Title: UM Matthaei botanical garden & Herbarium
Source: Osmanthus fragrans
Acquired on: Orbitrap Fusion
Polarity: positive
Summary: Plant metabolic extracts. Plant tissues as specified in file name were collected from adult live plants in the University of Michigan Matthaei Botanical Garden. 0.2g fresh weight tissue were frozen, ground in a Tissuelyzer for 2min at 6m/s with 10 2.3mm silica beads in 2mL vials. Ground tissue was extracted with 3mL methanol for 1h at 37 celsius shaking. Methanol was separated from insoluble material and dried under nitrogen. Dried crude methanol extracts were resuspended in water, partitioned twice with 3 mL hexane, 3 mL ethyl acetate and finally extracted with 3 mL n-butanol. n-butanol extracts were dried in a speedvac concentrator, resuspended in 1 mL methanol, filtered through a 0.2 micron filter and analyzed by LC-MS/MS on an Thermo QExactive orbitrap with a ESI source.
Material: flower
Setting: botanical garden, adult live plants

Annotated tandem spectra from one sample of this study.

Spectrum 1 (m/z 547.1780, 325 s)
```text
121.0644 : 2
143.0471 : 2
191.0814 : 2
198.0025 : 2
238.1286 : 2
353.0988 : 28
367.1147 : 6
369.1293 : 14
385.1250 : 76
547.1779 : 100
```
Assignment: C25H32NaO12+; most likely C25H32O12 as [M+Na]+. No structure assigned. Class: Prenol lipids.
Fragment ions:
547.1779 = C25H32NaO12+ (precursor)
385.1250 = C19H22NaO7+
367.1147 = C19H20NaO6+
353.0988 = C18H18NaO6+
Chance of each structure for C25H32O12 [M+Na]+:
Ligstroside, CC=C1C(OC2OC(CO)C(O)C(O)C2O)OC=C(C(=O)OC)C1CC(=O)OCCc1ccc(O)cc1 50%
CC=C1C(OC2OC(CO)C(O)C(O)C2O)OC=C(C(=O)OC)C1CC(=O)Oc1ccccc1CCO 4%
none of these 46%

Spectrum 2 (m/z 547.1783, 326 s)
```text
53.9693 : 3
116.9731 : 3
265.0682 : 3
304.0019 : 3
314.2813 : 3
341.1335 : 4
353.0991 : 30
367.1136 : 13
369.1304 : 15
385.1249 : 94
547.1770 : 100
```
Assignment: C25H32NaO12+; most likely C25H32O12 as [M+Na]+. No structure assigned. Class: Prenol lipids.
Fragment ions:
547.1770 = C25H32NaO12+ (precursor)
385.1249 = C19H22NaO7+
369.1304 = C19H22NaO6+
353.0991 = C18H18NaO6+
Chance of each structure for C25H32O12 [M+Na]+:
Ligstroside, CC=C1C(OC2OC(CO)C(O)C(O)C2O)OC=C(C(=O)OC)C1CC(=O)OCCc1ccc(O)cc1 50%
CC=C1C(OC2OC(CO)C(O)C(O)C2O)OC=C(C(=O)OC)C1CC(=O)Oc1ccccc1CCO 4%
none of these 46%

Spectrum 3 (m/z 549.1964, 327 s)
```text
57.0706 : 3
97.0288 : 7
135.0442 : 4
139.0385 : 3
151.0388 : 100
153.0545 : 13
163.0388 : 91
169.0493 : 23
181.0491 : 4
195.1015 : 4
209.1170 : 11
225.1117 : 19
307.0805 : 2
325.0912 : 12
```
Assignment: Composition C27H33O12+; not identified further.
Fragment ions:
325.0912 = C15H17O8+
225.1117 = C12H17O4+
209.1170 = C12H17O3+
181.0491 = C9H9O4+
169.0493 = C8H9O4+
163.0388 = C9H7O3+
153.0545 = C8H9O3+
151.0388 = C8H7O3+
135.0442 = C8H7O2+
97.0288 = C5H5O2+

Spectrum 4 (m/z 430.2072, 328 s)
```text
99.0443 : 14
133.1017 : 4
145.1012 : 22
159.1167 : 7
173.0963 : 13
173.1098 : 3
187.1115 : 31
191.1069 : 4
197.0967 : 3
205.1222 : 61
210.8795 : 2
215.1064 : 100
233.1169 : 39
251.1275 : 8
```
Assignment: C20H32NO9+; most likely C20H28O9 as [M+NH4]+. No structure assigned.
Fragment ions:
251.1275 = C14H19O4+
233.1169 = C14H17O3+
215.1064 = C14H15O2+
205.1222 = C13H17O2+
187.1115 = C13H15O+
173.0963 = C12H13O+
159.1167 = C12H15+
145.1012 = C11H13+
99.0443 = C5H7O2+

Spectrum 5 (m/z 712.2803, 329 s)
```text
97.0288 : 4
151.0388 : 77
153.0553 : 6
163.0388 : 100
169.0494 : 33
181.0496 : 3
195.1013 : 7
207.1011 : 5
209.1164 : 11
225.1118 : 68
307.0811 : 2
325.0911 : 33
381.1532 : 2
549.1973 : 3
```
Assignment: C33H46NO16+; most likely C33H42O16 as [M+NH4]+. No structure assigned.
Fragment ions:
325.0911 = C15H17O8+
225.1118 = C12H17O4+
209.1164 = C12H17O3+
207.1011 = C12H15O3+
195.1013 = C11H15O3+
169.0494 = C8H9O4+
163.0388 = C9H7O3+
153.0553 = C8H9O3+
151.0388 = C8H7O3+

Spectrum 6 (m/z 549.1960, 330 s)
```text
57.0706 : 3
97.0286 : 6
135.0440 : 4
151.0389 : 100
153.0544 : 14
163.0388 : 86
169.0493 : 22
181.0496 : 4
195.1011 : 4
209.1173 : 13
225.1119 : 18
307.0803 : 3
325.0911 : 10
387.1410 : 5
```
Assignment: Composition C27H33O12+; not identified further.
Fragment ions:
325.0911 = C15H17O8+
225.1119 = C12H17O4+
209.1173 = C12H17O3+
195.1011 = C11H15O3+
181.0496 = C9H9O4+
169.0493 = C8H9O4+
163.0388 = C9H7O3+
153.0544 = C8H9O3+
151.0389 = C8H7O3+
135.0440 = C8H7O2+
97.0286 = C5H5O2+

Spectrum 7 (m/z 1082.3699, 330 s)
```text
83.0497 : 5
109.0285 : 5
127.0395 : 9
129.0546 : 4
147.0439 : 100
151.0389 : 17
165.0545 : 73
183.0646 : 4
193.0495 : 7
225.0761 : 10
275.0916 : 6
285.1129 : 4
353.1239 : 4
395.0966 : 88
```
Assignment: Unassigned.

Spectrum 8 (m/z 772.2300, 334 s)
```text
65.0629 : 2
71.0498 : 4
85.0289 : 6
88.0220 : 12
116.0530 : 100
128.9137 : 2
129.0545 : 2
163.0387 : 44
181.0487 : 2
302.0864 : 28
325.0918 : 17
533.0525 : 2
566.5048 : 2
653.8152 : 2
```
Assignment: Not annotated.

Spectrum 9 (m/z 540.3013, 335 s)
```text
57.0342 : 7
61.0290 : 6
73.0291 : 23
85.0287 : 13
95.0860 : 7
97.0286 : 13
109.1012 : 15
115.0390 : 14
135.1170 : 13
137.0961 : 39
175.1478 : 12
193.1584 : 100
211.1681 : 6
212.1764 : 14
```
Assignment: C24H46NO12+; most likely C24H42O12 as [M+NH4]+. No structure assigned.
Fragment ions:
211.1681 = C13H23O2+
193.1584 = C13H21O+
175.1478 = C13H19+
137.0961 = C9H13O+
135.1170 = C10H15+
115.0390 = C5H7O3+
109.1012 = C8H13+
97.0286 = C5H5O2+
95.0860 = C7H11+
85.0287 = C4H5O2+
73.0291 = C3H5O2+
61.0290 = C2H5O2+
57.0342 = C3H5O+

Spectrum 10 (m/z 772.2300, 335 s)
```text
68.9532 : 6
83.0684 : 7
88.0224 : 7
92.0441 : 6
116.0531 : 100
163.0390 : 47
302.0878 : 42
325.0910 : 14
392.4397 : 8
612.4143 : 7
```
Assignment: No confident match or formula.

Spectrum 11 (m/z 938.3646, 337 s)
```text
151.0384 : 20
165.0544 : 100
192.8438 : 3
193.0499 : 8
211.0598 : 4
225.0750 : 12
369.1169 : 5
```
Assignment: C44H60NO21+; most likely C44H56O21 as [M+NH4]+. No structure assigned.
Fragment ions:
369.1169 = C17H21O9+
225.0750 = C11H13O5+
193.0499 = C10H9O4+
165.0544 = C9H9O3+
151.0384 = C8H7O3+
Chance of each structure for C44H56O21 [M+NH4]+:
CC=C1C(OC2OC(CO)C(O)C(O)C2O)OC=C(C(=O)OC)C1CC(=O)OCC1OC(Oc2ccc(C3OCC4C(c5ccc(OC)c(OC)c5)OCC34)cc2OC)C(O)C(O)C1O (in silico) 22%
none of these 78%

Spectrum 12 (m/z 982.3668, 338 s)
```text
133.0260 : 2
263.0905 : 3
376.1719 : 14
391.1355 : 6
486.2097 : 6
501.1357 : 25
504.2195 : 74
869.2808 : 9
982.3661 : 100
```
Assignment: Unknown.

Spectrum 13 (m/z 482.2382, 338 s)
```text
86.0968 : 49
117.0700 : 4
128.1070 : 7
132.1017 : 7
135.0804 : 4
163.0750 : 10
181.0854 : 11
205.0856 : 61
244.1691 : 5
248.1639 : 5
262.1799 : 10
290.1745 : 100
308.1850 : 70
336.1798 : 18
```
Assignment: Composition C24H36NO9+; not identified further. Class: Carboxylic acids and derivatives.
Fragment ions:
336.1798 = C18H26NO5+
308.1850 = C17H26NO4+
290.1745 = C17H24NO3+
262.1799 = C16H24NO2+
248.1639 = C15H22NO2+
244.1691 = C16H22NO+
205.0856 = C12H13O3+
181.0854 = C10H13O3+
163.0750 = C10H11O2+
135.0804 = C9H11O+
132.1017 = C6H14NO2+
128.1070 = C7H14NO+
86.0968 = C5H12N+

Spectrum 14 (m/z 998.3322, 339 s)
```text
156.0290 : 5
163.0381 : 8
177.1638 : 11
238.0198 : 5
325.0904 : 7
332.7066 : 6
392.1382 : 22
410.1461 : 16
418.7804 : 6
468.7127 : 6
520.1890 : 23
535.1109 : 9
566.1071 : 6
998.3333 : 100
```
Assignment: No confident match or formula.

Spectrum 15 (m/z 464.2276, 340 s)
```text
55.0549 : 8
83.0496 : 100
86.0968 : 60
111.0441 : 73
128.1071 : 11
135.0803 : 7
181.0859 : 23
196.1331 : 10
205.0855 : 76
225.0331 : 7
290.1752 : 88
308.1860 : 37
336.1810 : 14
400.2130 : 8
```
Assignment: Composition C24H34NO8+; not identified further. Class: Carboxylic acids and derivatives.
Fragment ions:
336.1810 = C18H26NO5+
308.1860 = C17H26NO4+
290.1752 = C17H24NO3+
205.0855 = C12H13O3+
196.1331 = C11H18NO2+
181.0859 = C10H13O3+
135.0803 = C9H11O+
128.1071 = C7H14NO+
111.0441 = C6H7O2+
86.0968 = C5H12N+
83.0496 = C5H7O+
55.0549 = C4H7+

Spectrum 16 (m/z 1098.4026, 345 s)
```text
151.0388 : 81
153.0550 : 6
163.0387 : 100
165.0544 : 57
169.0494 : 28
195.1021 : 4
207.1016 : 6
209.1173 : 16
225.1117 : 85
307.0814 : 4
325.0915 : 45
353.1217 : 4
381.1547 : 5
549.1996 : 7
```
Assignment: Not annotated.

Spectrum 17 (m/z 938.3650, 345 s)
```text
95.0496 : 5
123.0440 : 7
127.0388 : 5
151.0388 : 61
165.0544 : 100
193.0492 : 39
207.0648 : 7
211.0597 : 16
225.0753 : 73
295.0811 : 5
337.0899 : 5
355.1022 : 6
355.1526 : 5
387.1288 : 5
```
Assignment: C44H60NO21+; most likely C44H56O21 as [M+NH4]+. No structure assigned.
Fragment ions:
387.1288 = C17H23O10+
355.1022 = C16H19O9+
295.0811 = C14H15O7+
225.0753 = C11H13O5+
211.0597 = C10H11O5+
207.0648 = C11H11O4+
193.0492 = C10H9O4+
165.0544 = C9H9O3+
151.0388 = C8H7O3+
127.0388 = C6H7O3+
123.0440 = C7H7O2+
95.0496 = C6H7O+
Chance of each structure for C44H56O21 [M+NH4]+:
CC=C1C(OC2OC(CO)C(O)C(O)C2O)OC=C(C(=O)OC)C1CC(=O)OCC1OC(Oc2ccc(C3OCC4C(c5ccc(OC)c(OC)c5)OCC34)cc2OC)C(O)C(O)C1O (in silico) 22%
none of these 78%

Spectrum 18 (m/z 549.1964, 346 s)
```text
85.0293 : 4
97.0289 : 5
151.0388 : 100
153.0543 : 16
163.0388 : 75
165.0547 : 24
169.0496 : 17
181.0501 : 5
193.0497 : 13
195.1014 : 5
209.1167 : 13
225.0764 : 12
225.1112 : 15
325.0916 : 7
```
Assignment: Composition C27H33O12+; not identified further.
Fragment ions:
325.0916 = C15H17O8+
225.1112 = C12H17O4+
225.0764 = C11H13O5+
209.1167 = C12H17O3+
195.1014 = C11H15O3+
193.0497 = C10H9O4+
181.0501 = C9H9O4+
169.0496 = C8H9O4+
165.0547 = C9H9O3+
163.0388 = C9H7O3+
153.0543 = C8H9O3+
151.0388 = C8H7O3+
97.0289 = C5H5O2+

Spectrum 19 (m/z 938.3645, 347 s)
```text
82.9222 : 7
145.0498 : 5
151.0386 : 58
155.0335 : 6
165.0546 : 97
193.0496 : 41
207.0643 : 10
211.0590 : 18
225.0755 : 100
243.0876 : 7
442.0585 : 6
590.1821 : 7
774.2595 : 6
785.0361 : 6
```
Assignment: C44H60NO21+; most likely C44H56O21 as [M+NH4]+. No structure assigned.
Fragment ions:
774.2595 = C37H44NO17+
225.0755 = C11H13O5+
211.0590 = C10H11O5+
207.0643 = C11H11O4+
193.0496 = C10H9O4+
165.0546 = C9H9O3+
155.0335 = C7H7O4+
151.0386 = C8H7O3+
145.0498 = C6H9O4+
Chance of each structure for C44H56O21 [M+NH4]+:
CC=C1C(OC2OC(CO)C(O)C(O)C2O)OC=C(C(=O)OC)C1CC(=O)OCC1OC(Oc2ccc(C3OCC4C(c5ccc(OC)c(OC)c5)OCC34)cc2OC)C(O)C(O)C1O (in silico) 22%
none of these 78%

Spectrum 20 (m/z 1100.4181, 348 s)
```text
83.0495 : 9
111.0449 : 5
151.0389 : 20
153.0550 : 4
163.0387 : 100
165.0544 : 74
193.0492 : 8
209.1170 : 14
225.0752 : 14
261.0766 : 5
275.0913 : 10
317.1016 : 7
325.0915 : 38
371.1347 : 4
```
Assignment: Unknown.

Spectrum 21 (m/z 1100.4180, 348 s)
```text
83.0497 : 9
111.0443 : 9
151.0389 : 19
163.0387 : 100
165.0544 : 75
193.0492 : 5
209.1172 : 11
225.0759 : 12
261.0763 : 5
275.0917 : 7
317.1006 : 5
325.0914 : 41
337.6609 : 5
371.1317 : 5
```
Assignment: Unknown.

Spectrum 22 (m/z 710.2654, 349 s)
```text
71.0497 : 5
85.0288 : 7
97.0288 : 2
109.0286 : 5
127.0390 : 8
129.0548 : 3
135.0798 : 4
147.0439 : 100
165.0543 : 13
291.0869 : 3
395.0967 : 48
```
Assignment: C33H44NO16+; most likely C33H40O16 as [M+NH4]+. No structure assigned.
Fragment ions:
395.0967 = C18H19O10+
165.0543 = C9H9O3+
147.0439 = C9H7O2+
127.0390 = C6H7O3+
109.0286 = C6H5O2+
85.0288 = C4H5O2+
71.0497 = C4H7O+

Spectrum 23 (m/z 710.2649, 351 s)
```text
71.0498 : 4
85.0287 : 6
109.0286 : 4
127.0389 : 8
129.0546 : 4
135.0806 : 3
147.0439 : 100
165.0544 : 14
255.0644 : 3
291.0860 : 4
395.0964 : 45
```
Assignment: C33H44NO16+; most likely C33H40O16 as [M+NH4]+. No structure assigned.
Fragment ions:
395.0964 = C18H19O10+
165.0544 = C9H9O3+
147.0439 = C9H7O2+
127.0389 = C6H7O3+
109.0286 = C6H5O2+
85.0287 = C4H5O2+
71.0498 = C4H7O+

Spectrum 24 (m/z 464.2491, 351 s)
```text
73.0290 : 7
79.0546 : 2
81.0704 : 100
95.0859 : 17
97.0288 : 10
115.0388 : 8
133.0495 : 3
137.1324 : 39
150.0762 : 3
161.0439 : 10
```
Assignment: C21H38NO10+; most likely C21H34O10 as [M+NH4]+. No structure assigned.
Fragment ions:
161.0439 = C6H9O5+
137.1324 = C10H17+
115.0388 = C5H7O3+
97.0288 = C5H5O2+
95.0859 = C7H11+
81.0704 = C6H9+
73.0290 = C3H5O2+

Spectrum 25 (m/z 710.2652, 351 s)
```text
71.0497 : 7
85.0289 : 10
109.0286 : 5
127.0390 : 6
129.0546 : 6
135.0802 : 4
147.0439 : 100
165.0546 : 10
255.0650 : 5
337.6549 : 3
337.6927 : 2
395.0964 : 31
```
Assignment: C33H44NO16+; most likely C33H40O16 as [M+NH4]+. No structure assigned.
Fragment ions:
395.0964 = C18H19O10+
255.0650 = C15H11O4+
165.0546 = C9H9O3+
147.0439 = C9H7O2+
135.0802 = C9H11O+
129.0546 = C6H9O3+
127.0390 = C6H7O3+
109.0286 = C6H5O2+
85.0289 = C4H5O2+
71.0497 = C4H7O+

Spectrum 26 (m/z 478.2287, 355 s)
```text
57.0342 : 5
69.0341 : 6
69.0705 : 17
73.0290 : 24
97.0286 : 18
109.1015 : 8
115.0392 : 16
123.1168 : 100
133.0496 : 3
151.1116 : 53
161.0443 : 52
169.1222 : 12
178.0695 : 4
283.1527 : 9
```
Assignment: C21H36NO11+; most likely C21H32O11 as [M+NH4]+. No structure assigned.
Fragment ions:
169.1222 = C10H17O2+
161.0443 = C6H9O5+
151.1116 = C10H15O+
123.1168 = C9H15+
115.0392 = C5H7O3+
109.1015 = C8H13+
97.0286 = C5H5O2+
73.0290 = C3H5O2+
69.0705 = C5H9+
69.0341 = C4H5O+
57.0342 = C3H5O+

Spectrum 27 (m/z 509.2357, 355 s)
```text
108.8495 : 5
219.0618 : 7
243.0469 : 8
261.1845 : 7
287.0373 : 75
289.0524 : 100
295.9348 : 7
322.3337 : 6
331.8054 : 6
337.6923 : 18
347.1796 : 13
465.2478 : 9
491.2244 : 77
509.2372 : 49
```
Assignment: C24H38NaO10+; most likely C24H38O10 as [M+Na]+. No structure assigned.
Fragment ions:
509.2372 = C24H38NaO10+ (precursor)
491.2244 = C24H36NaO9+
289.0524 = C9H14NaO9+
287.0373 = C9H12NaO9+
261.1845 = C17H25O2+
243.0469 = C8H12NaO7+
219.0618 = C10H12NaO4+

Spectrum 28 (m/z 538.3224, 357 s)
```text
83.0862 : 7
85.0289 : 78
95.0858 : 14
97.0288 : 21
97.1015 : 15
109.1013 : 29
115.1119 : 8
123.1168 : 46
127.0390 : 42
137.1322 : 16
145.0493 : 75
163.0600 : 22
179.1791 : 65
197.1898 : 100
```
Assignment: C25H48NO11+; most likely C25H44O11 as [M+NH4]+. No structure assigned. Class: Fatty Acyls.
Fragment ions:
197.1898 = C13H25O+
179.1791 = C13H23+
163.0600 = C6H11O5+
145.0493 = C6H9O4+
137.1322 = C10H17+
127.0390 = C6H7O3+
123.1168 = C9H15+
115.1119 = C7H15O+
109.1013 = C8H13+
97.1015 = C7H13+
97.0288 = C5H5O2+
95.0858 = C7H11+
85.0289 = C4H5O2+
83.0862 = C6H11+

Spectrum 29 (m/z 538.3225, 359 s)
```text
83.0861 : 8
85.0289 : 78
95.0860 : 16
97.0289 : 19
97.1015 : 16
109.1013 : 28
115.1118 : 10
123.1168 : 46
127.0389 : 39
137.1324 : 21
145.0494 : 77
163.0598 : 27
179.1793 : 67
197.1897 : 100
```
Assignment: C25H48NO11+; most likely C25H44O11 as [M+NH4]+. No structure assigned. Class: Fatty Acyls.
Fragment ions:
197.1897 = C13H25O+
179.1793 = C13H23+
163.0598 = C6H11O5+
145.0494 = C6H9O4+
137.1324 = C10H17+
127.0389 = C6H7O3+
123.1168 = C9H15+
115.1118 = C7H15O+
109.1013 = C8H13+
97.1015 = C7H13+
97.0289 = C5H5O2+
95.0860 = C7H11+
85.0289 = C4H5O2+
83.0861 = C6H11+

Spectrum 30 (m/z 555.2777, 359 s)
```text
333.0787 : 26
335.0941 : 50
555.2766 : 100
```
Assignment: Composition C26H44NaO11+; not identified further.
Fragment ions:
555.2766 = C26H44NaO11+ (precursor)
335.0941 = C11H20NaO10+
333.0787 = C11H18NaO10+

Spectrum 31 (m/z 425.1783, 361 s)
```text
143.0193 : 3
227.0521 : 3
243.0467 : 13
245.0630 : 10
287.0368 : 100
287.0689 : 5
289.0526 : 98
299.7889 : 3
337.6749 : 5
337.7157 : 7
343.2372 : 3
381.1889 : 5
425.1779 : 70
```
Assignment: C19H30NaO9+; most likely C19H30O9 as [M+Na]+. No structure assigned.
Fragment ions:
425.1779 = C19H30NaO9+ (precursor)
381.1889 = C18H30NaO7+
289.0526 = C9H14NaO9+
287.0368 = C9H12NaO9+
245.0630 = C8H14NaO7+
243.0467 = C8H12NaO7+
Chance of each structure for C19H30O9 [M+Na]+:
C=CC(C)(CCC=C(C)C)OC1OC(COC(=O)CC(=O)O)C(O)C(O)C1O 49%
CC(C)=CCCC(C)=CCOC1OC(COC(=O)CC(=O)O)C(O)C(O)C1O 18%
none of these 33%

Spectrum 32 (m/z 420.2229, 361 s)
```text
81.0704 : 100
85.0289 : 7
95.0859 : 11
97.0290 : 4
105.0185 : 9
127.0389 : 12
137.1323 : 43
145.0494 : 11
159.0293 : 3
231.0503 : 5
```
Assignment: C19H34NO9+; most likely C19H30O9 as [M+NH4]+. No structure assigned.
Fragment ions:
231.0503 = C9H11O7+
145.0494 = C6H9O4+
137.1323 = C10H17+
127.0389 = C6H7O3+
105.0185 = C3H5O4+
97.0290 = C5H5O2+
95.0859 = C7H11+
85.0289 = C4H5O2+
81.0704 = C6H9+
Chance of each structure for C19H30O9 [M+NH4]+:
C=CC(C)(CCC=C(C)C)OC1OC(COC(=O)CC(=O)O)C(O)C(O)C1O 44%
CC(C)=CCCC(C)=CCOC1OC(COC(=O)CC(=O)O)C(O)C(O)C1O 33%
none of these 23%

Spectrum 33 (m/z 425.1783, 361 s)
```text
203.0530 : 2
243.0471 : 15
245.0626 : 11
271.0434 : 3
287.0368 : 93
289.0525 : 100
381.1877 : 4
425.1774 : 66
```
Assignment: C19H30NaO9+; most likely C19H30O9 as [M+Na]+. No structure assigned.
Fragment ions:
425.1774 = C19H30NaO9+ (precursor)
381.1877 = C18H30NaO7+
289.0525 = C9H14NaO9+
287.0368 = C9H12NaO9+
245.0626 = C8H14NaO7+
243.0471 = C8H12NaO7+
Chance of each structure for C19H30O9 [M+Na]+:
C=CC(C)(CCC=C(C)C)OC1OC(COC(=O)CC(=O)O)C(O)C(O)C1O 49%
CC(C)=CCCC(C)=CCOC1OC(COC(=O)CC(=O)O)C(O)C(O)C1O 18%
none of these 33%
